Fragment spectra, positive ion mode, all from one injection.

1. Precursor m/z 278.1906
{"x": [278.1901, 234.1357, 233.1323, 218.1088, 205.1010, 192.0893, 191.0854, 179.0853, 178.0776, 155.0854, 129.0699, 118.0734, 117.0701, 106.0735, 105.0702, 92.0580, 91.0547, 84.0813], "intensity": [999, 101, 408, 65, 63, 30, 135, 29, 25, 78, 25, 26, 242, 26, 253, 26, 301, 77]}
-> Composition C20H24N+; not identified further. Likely class: Dibenzocycloheptenes. tR 3.8 min.
Peak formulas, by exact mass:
  278.1901 precursor
  233.1323 C18H17+ (loss of C2H7N)
  218.1088 C17H14+•
  205.1010 C16H13+ (loss of C4H11N)
  191.0854 C15H11+ (loss of C5H13N)
  179.0853 C14H11+ (loss of C6H13N)
  155.0854 C12H11+ (loss of C8H13N)
  129.0699 C10H9+ (loss of C10H15N)
  117.0701 C9H9+ (loss of C11H15N)
  105.0702 C8H9+ (loss of C12H15N)
  91.0547 C7H7+ (loss of C13H17N)
  84.0813 C5H10N+ (loss of C15H14)

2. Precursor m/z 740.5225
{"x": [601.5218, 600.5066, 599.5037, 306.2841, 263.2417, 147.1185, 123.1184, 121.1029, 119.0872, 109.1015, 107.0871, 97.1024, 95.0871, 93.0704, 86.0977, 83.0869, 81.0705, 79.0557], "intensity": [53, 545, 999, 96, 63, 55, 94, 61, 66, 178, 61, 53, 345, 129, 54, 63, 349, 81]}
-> phosphatidylethanolamine; PE 36:4; C41H74NO8P; [M+H]+. Only the total of carbons and double bonds is known. tR 3.8 min.
Peak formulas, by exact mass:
  601.5218 C39H69O4+ (loss of C2H6NO4P)
  599.5037 C39H67O4+ (loss of C2H8NO4P)
  109.1015 C8H13+
  97.1024 C7H13+
  93.0704 C7H9+
  81.0705 C6H9+

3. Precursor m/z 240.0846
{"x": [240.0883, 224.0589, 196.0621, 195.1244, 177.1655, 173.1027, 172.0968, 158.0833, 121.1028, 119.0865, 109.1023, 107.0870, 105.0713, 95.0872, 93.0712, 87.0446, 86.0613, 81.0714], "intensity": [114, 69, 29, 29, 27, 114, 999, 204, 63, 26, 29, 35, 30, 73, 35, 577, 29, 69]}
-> Likely formula C9H15NO5 ([M+Na]+, ion C9H15NNaO5+). Likely class: Carboxylic acids and derivatives. Another ion of the same compound would help confirm this. tR 3.9 min.
Peak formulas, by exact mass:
  172.0968 C8H14NO3+ (loss of CHNaO2)
  87.0446 C4H7O2+ (loss of C5H8NNaO3)

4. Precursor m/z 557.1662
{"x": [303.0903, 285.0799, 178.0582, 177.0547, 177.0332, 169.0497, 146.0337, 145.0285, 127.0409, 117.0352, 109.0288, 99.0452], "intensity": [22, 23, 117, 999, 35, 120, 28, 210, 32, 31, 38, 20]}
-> Composition C28H29O12+; not identified further. Likely class: Cinnamic acids and derivatives. tR 3.9 min.
Peak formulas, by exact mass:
  177.0547 C10H9O3+
  169.0497 C8H9O4+
  145.0285 C9H5O2+

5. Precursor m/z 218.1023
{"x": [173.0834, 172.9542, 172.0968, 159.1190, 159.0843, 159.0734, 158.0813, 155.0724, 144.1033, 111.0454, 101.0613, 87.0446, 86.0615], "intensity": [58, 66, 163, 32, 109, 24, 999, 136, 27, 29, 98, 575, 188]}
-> Likely formula C9H15NO5 ([M+H]+, ion C9H16NO5+). Likely class: Carboxylic acids and derivatives. tR 3.9 min.
Chance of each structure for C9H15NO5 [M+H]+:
  2-[2-acetyloxyethyl(formyl)amino]ethyl acetate, CC(=O)OCCN(C=O)CCOC(C)=O, p=11%
  other, p=89%
Peak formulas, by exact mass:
  172.0968 C8H14NO3+ (loss of CH2O2)
  158.0813 C7H12NO3+ (loss of C2H4O2)
  87.0446 C4H7O2+ (loss of C5H9NO3)

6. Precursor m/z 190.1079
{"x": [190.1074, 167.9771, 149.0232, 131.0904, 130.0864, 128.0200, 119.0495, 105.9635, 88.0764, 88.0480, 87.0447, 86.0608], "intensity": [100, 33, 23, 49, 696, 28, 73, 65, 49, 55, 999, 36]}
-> Composition C8H16NO4+; not identified further. Likely class: Carboxylic acids and derivatives. tR 3.9 min.
Peak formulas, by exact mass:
  190.1074 precursor
  130.0864 C6H12NO2+ (loss of C2H4O2)
  119.0495 C8H7O+ (loss of H9NO3)
  88.0764 C4H10NO+ (loss of C4H6O3)
  87.0447 C4H7O2+ (loss of C4H9NO2)

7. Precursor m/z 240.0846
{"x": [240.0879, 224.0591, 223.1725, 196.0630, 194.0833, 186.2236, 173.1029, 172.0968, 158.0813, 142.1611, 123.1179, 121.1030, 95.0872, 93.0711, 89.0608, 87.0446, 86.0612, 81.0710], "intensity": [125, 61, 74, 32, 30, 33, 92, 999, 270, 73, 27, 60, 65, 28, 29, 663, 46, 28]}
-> Likely formula C9H15NO5 ([M+Na]+, ion C9H15NNaO5+). Likely class: Carboxylic acids and derivatives. Another ion of the same compound would help confirm this. tR 3.9 min.
Peak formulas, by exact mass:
  240.0879 precursor
  172.0968 C8H14NO3+ (loss of CHNaO2)
  158.0813 C7H12NO3+ (loss of C2H3NaO2)
  87.0446 C4H7O2+ (loss of C5H8NNaO3)
  86.0612 C4H8NO+ (loss of C5H7NaO4)

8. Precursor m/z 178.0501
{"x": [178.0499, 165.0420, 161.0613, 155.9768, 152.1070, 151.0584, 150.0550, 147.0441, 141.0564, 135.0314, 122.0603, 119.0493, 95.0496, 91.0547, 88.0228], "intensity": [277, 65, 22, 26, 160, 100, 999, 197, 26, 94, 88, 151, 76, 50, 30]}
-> Composition C9H8NO3+; not identified further. tR 4.0 min.
Peak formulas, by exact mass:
  178.0499 precursor
  150.0550 C8H8NO2+ (loss of CO)
  122.0603 C7H8NO+ (loss of C2O2)
  119.0493 C8H7O+ (loss of CHNO2)
  95.0496 C6H7O+ (loss of C3HNO2)
  91.0547 C7H7+ (loss of C2HNO3)

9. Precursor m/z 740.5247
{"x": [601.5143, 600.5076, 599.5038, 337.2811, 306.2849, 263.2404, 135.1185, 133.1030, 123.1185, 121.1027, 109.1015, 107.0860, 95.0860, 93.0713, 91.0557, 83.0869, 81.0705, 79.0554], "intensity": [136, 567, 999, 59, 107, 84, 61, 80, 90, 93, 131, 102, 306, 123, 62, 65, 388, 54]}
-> PE 36:4, C41H74NO8P, [M+H]+; phosphatidylethanolamine by its class-specific fragments. Sum composition; the individual chains are not resolved. tR 4.0 min.
Peak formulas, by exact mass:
  599.5038 C39H67O4+ (loss of C2H8NO4P)
  109.1015 C8H13+
  107.0860 C8H11+
  95.0860 C7H11+
  81.0705 C6H9+
  79.0554 C6H7+

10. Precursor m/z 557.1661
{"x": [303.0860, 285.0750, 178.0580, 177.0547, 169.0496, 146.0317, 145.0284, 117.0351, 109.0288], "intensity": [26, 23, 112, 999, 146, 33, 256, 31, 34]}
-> Composition C28H29O12+; not identified further. Likely class: Cinnamic acids and derivatives. tR 4.1 min.
Peak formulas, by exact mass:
  177.0547 C10H9O3+
  169.0496 C8H9O4+
  145.0284 C9H5O2+

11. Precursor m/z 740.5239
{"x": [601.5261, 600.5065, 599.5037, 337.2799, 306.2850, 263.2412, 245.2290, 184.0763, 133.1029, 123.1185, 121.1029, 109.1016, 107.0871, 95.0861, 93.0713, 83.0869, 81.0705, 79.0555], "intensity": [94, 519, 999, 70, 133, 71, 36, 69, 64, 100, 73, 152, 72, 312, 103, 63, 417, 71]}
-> Composition C41H75NO8P+; not identified further. Likely class: Glycerophospholipids. tR 4.1 min.
Peak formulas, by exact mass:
  599.5037 C39H67O4+ (loss of C2H8NO4P)
  184.0763 C12H10NO+
  109.1016 C8H13+
  95.0861 C7H11+
  81.0705 C6H9+

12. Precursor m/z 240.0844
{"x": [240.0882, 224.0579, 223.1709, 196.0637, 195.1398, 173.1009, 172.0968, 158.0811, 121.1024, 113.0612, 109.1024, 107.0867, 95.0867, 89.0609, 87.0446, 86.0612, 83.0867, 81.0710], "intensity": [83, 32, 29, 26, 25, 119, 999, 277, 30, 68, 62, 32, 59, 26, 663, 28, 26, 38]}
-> Likely formula C9H15NO5 ([M+Na]+, ion C9H15NNaO5+). Likely class: Carboxylic acids and derivatives. Another ion of the same compound would help confirm this. tR 4.2 min.
Peak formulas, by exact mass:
  172.0968 C8H14NO3+ (loss of CHNaO2)
  158.0811 C7H12NO3+ (loss of C2H3NaO2)
  109.1024 C8H13+ (loss of CH2NNaO5)
  95.0867 C7H11+ (loss of C2H4NNaO5)
  87.0446 C4H7O2+ (loss of C5H8NNaO3)

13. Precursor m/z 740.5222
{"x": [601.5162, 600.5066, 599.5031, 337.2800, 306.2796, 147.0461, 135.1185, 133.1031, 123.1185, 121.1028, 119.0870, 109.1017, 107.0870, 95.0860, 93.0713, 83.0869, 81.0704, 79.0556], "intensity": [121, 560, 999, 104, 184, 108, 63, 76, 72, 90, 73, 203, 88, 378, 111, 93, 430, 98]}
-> phosphatidylethanolamine; PE 36:4; C41H74NO8P; [M+H]+. Only the total of carbons and double bonds is known. tR 4.2 min.
Peak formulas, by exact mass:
  599.5031 C39H67O4+ (loss of C2H8NO4P)
  306.2796 C20H36NO+
  109.1017 C8H13+
  95.0860 C7H11+
  81.0704 C6H9+

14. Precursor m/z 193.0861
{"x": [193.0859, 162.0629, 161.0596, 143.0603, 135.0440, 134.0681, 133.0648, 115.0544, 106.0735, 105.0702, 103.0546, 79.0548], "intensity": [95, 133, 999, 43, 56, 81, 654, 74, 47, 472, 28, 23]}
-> Putatively Sinapyl alcohol (C11H14O4, [M+H-H2O]+): COc1cc(C=CCO)cc(OC)c1O. tR 4.3 min.
Peak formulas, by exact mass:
  193.0859 precursor
  161.0596 C10H9O2+ (loss of CH4O)
  135.0440 C8H7O2+ (loss of C3H6O)
  133.0648 C9H9O+ (loss of C2H4O2)
  115.0544 C9H7+ (loss of C2H6O3)
  105.0702 C8H9+ (loss of C3H4O3)
  103.0546 C8H7+ (loss of C3H6O3)
  79.0548 C6H7+ (loss of C5H6O3)

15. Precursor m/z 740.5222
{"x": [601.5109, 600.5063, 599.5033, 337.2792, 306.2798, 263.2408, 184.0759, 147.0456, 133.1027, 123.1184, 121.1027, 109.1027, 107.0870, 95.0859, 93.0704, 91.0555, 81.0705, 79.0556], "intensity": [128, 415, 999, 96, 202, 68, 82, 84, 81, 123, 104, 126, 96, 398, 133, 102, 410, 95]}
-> Composition C41H75NO8P+; not identified further. Likely class: Glycerophospholipids. tR 4.3 min.
Peak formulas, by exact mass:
  599.5033 C39H67O4+ (loss of C2H8NO4P)
  306.2798 C20H36NO+
  184.0759 C12H10NO+
  95.0859 C7H11+
  93.0704 C7H9+
  91.0555 C7H7+
  81.0705 C6H9+

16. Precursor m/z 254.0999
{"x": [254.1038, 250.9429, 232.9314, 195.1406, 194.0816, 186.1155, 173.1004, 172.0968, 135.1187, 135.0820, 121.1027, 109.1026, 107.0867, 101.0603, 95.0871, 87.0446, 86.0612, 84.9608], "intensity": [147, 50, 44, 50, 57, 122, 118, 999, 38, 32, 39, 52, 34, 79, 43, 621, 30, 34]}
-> Likely formula C10H17NO5 ([M+Na]+, ion C10H17NNaO5+). Likely class: Carboxylic acids and derivatives. Another ion of the same compound would help confirm this. tR 4.4 min.
Peak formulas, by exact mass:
  194.0816 C10H12NO3+ (loss of H5NaO2)
  172.0968 C8H14NO3+ (loss of C2H3NaO2)
  101.0603 C5H9O2+ (loss of C5H8NNaO3)
  87.0446 C4H7O2+ (loss of C6H10NNaO3)

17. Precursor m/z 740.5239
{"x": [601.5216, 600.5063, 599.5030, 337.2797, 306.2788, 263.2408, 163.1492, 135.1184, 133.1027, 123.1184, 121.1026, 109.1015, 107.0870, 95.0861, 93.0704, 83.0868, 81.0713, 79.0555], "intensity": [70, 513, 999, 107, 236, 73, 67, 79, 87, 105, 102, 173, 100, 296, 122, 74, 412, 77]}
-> Composition C41H75NO8P+; not identified further. tR 4.5 min.
Peak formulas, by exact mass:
  601.5216 C39H69O4+ (loss of C2H6NO4P)
  599.5030 C39H67O4+ (loss of C2H8NO4P)
  306.2788 C20H36NO+
  163.1492 C12H19+
  109.1015 C8H13+
  95.0861 C7H11+
  93.0704 C7H9+

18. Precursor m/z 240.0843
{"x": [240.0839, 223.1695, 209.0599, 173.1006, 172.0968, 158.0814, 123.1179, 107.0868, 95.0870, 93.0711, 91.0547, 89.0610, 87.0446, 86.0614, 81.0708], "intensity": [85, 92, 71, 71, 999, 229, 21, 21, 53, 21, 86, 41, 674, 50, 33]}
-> Likely formula C9H15NO5 ([M+Na]+, ion C9H15NNaO5+). Likely class: Carboxylic acids and derivatives. Another ion of the same compound would help confirm this. tR 4.5 min.
Peak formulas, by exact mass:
  240.0839 precursor
  172.0968 C8H14NO3+ (loss of CHNaO2)
  158.0814 C7H12NO3+ (loss of C2H3NaO2)
  91.0547 C7H7+ (loss of C2H8NNaO5)
  89.0610 C4H9O2+ (loss of C5H6NNaO3)
  87.0446 C4H7O2+ (loss of C5H8NNaO3)

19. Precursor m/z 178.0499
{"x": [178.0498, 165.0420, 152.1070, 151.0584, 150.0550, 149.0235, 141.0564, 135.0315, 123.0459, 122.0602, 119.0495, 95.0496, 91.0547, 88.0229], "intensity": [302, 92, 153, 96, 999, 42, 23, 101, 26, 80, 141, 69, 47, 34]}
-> Composition C9H8NO3+; not identified further. tR 4.5 min.
Peak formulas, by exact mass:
  178.0498 precursor
  150.0550 C8H8NO2+ (loss of CO)
  149.0235 C8H5O3+ (loss of CH3N)
  135.0315 C7H5NO2+•
  122.0602 C7H8NO+ (loss of C2O2)
  119.0495 C8H7O+ (loss of CHNO2)
  95.0496 C6H7O+ (loss of C3HNO2)
  91.0547 C7H7+ (loss of C2HNO3)

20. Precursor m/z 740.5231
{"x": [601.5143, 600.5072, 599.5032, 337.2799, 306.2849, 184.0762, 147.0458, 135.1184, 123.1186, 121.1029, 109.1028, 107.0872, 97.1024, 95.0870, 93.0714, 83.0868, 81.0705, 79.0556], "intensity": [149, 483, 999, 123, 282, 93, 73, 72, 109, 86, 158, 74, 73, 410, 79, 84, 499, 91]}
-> Composition C41H75NO8P+; not identified further. Likely class: Glycerophospholipids. tR 4.6 min.
Peak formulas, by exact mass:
  599.5032 C39H67O4+ (loss of C2H8NO4P)
  184.0762 C12H10NO+
  97.1024 C7H13+
  83.0868 C6H11+
  81.0705 C6H9+

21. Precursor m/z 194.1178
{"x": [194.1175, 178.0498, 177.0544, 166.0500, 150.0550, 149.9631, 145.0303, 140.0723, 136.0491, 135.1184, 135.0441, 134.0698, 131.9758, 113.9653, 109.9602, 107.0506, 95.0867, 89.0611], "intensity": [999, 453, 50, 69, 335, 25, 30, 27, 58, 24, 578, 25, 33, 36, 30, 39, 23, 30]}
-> Composition C11H16NO2+; not identified further. tR 4.6 min.
Peak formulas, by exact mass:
  194.1175 precursor
  150.0550 C8H8NO2+ (loss of C3H8)
  135.0441 C8H7O2+ (loss of C3H9N)
  95.0867 C7H11+ (loss of C4H5NO2)

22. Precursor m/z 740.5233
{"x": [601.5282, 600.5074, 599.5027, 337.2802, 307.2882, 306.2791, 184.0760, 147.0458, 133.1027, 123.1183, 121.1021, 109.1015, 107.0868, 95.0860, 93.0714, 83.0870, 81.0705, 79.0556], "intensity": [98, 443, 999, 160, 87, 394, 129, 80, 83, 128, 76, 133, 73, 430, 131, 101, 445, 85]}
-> Composition C41H75NO8P+; not identified further. Likely class: Glycerophospholipids. tR 4.7 min.
Peak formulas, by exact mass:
  599.5027 C39H67O4+ (loss of C2H8NO4P)
  306.2791 C20H36NO+
  184.0760 C12H10NO+
  121.1021 C9H13+
  109.1015 C8H13+
  107.0868 C8H11+
  95.0860 C7H11+
  81.0705 C6H9+

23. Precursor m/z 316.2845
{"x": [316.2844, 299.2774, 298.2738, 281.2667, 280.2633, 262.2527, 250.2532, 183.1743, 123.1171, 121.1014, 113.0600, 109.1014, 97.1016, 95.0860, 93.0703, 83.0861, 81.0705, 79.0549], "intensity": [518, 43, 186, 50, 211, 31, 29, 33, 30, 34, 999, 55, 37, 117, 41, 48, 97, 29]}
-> Composition C18H38NO3+; not identified further. tR 4.7 min.
Peak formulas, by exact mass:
  316.2844 precursor
  298.2738 C18H36NO2+ (loss of H2O)
  280.2633 C18H34NO+ (loss of 2 H2O)
  113.0600 C6H9O2+
  109.1014 C8H13+
  95.0860 C7H11+
  93.0703 C7H9+
  83.0861 C6H11+
  81.0705 C6H9+

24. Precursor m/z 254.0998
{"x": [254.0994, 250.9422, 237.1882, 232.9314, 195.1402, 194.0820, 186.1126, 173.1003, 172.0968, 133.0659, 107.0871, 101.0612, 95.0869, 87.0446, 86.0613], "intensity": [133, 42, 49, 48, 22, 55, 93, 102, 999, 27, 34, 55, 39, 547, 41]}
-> Likely formula C10H17NO5 ([M+Na]+, ion C10H17NNaO5+). Another ion of the same compound would help confirm this. tR 4.7 min.
Peak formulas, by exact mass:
  254.0994 precursor
  194.0820 C10H12NO3+ (loss of H5NaO2)
  186.1126 C9H16NO3+ (loss of CHNaO2)
  172.0968 C8H14NO3+ (loss of C2H3NaO2)
  87.0446 C4H7O2+ (loss of C6H10NNaO3)
  86.0613 C4H8NO+ (loss of C6H9NaO4)

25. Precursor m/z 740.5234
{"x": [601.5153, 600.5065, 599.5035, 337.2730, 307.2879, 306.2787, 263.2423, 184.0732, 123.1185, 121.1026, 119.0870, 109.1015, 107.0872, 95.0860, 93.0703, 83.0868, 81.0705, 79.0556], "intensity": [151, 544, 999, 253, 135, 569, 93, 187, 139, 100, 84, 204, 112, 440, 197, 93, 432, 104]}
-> Composition C41H75NO8P+; not identified further. Likely class: Glycerophospholipids. tR 4.8 min.
Peak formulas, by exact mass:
  599.5035 C39H67O4+ (loss of C2H8NO4P)
  184.0732 C5H15NO4P+
  109.1015 C8H13+
  95.0860 C7H11+
  93.0703 C7H9+
  81.0705 C6H9+

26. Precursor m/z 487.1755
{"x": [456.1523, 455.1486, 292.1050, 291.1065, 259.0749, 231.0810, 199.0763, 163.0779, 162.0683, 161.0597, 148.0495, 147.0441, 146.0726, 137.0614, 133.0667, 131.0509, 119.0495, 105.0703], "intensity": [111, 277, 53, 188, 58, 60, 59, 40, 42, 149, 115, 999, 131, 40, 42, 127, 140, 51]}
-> Composition C29H27O7+; not identified further. tR 4.8 min.
Peak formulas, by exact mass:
  455.1486 C28H23O6+ (loss of CH4O)
  231.0810 C17H11O+
  199.0763 C13H11O2+
  161.0597 C10H9O2+
  147.0441 C9H7O2+
  146.0726 C10H10O+•
  119.0495 C8H7O+
  105.0703 C8H9+

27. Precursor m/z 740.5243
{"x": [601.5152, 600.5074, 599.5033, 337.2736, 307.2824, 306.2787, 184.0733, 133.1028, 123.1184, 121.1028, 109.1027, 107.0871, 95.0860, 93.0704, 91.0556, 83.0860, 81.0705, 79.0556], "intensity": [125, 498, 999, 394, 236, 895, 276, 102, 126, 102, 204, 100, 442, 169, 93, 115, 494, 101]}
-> Composition C41H75NO8P+; not identified further. Likely class: Glycerophospholipids. tR 4.9 min.
Peak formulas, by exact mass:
  599.5033 C39H67O4+ (loss of C2H8NO4P)
  337.2736 C21H37O3+
  184.0733 C5H15NO4P+
  95.0860 C7H11+
  93.0704 C7H9+
  83.0860 C6H11+
  81.0705 C6H9+

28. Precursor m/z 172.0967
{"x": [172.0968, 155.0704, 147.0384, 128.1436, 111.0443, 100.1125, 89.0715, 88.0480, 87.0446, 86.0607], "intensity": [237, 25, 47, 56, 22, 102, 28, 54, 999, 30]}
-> Composition C8H14NO3+; not identified further. tR 4.9 min.
Peak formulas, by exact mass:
  172.0968 precursor
  100.1125 C6H14N+ (loss of C2O3)
  87.0446 C4H7O2+ (loss of C4H7NO)

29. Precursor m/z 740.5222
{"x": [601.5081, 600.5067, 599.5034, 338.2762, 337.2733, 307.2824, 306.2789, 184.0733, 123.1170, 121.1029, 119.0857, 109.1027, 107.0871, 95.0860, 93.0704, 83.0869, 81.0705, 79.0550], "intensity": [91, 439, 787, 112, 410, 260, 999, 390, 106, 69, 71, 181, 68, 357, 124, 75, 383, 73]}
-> Composition C41H75NO8P+; not identified further. Likely class: Glycerophospholipids. tR 5.0 min.
Peak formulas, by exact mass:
  599.5034 C39H67O4+ (loss of C2H8NO4P)
  306.2789 C20H36NO+
  184.0733 C5H15NO4P+
  123.1170 C9H15+
  119.0857 C9H11+
  95.0860 C7H11+
  93.0704 C7H9+
  81.0705 C6H9+
  79.0550 C6H7+

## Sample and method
Organism or sample type: Zea mays
MS platform: Q-Exactive
Method: Q-Exactive LC-MS/MS
Health: infected
Dataset: 3D-Maize I
Tags: Maize, Metabolomics, LC-MS/MS
MassIVE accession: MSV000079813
